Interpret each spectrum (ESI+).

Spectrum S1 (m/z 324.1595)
strong (>30%): 221.096 [C16H13O+] 265.085 [C17H13O3+ loss of C3H9N] 324.158 [C20H22NO3+ precursor]
medium (5-30%): 58.066 [C3H8N+] 64.978 105.034 [C7H5O+] 178.078 193.101 [C15H13+] 220.089 [C16H12O+•] 222.100
Interpretation: Composition C20H22NO3+; not identified further. RT 119 s.

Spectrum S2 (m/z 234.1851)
strong (>30%): 57.070 [C4H9+] 105.033 [C7H5O+] 234.185 [C15H24NO+ precursor]
medium (5-30%): 64.902 122.060 [C7H8NO+] 178.123 [C11H16NO+ loss of C4H8] 179.108
Interpretation: C15H24NO+; most likely C15H23NO as [M+H]+. No structure assigned. RT 151 s.
Chance of each structure for C15H23NO [M+H]+: 12% N-octylbenzamide, CCCCCCCCNC(=O)c1ccccc1 | 10% N,N-dibutylbenzamide, CCCCN(CCCC)C(=O)c1ccccc1 | 78% something else

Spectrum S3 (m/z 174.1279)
strong (>30%): 174.128 [C12H16N+ precursor]
medium (5-30%): 86.097 [C5H12N+ loss of C7H4] 100.112 118.066 [C8H8N+ loss of C4H8] 128.143 130.040 132.081 [C9H10N+ loss of C3H6] 146.097 [C10H12N+ loss of C2H4] 151.939
weak (<5%): 159.105 [C11H13N+•]
Interpretation: Composition C12H16N+; not identified further. RT 156 s.

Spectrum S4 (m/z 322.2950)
strong (>30%): 89.060 151.097 [C6H15O4+]
medium (5-30%): 57.070 [C4H9+] 71.086 [C5H11+] 85.101 [C6H13+] 133.086 185.889 186.889
weak (<5%): 107.070 [C4H11O3+]
Interpretation: C17H40NO4+; most likely C17H36O4 as [M+NH4]+. No structure assigned. RT 158 s.
Chance of each structure for C17H36O4 [M+NH4]+: 56% 2-[2-(2-undecoxyethoxy)ethoxy]ethanol, CCCCCCCCCCCOCCOCCOCCO | 44% something else

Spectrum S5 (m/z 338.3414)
strong (>30%): 57.070 [C4H9+] 69.070 [C5H9+] 83.086 [C6H11+] 95.086 [C7H11+] 97.101 [C7H13+] 109.101 [C8H13+] 111.117 [C8H15+] 121.101 [C9H13+] 321.316 [C22H41O+ loss of NH3] 338.342 [C22H44NO+ precursor]
Interpretation: Composition C22H44NO+; not identified further. RT 165 s.

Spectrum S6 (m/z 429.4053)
strong (>30%): 338.342 [C22H44NO+ loss of C3H9NO2]
medium (5-30%): 69.070 [C5H9+] 81.070 [C6H9+] 83.086 [C6H11+] 95.085 [C7H11+] 97.101 [C7H13+] 135.117 [C10H15+] 321.314 [C22H41O+] 339.347
weak (<5%): 111.081 [C7H11O+]
Interpretation: Composition C25H53N2O3+; not identified further. RT 170 s.

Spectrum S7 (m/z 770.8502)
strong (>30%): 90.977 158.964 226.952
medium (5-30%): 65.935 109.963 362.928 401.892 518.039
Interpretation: Not annotated. RT 236 s.

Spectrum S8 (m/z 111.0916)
strong (>30%): 111.092 [C6H11N2+ precursor]
medium (5-30%): 70.065 [C4H8N+ loss of C2H3N]
weak (<5%): 69.045 [C3H5N2+ loss of C3H6] 87.004 88.004
Interpretation: Composition C6H11N2+; not identified further. RT 348 s.
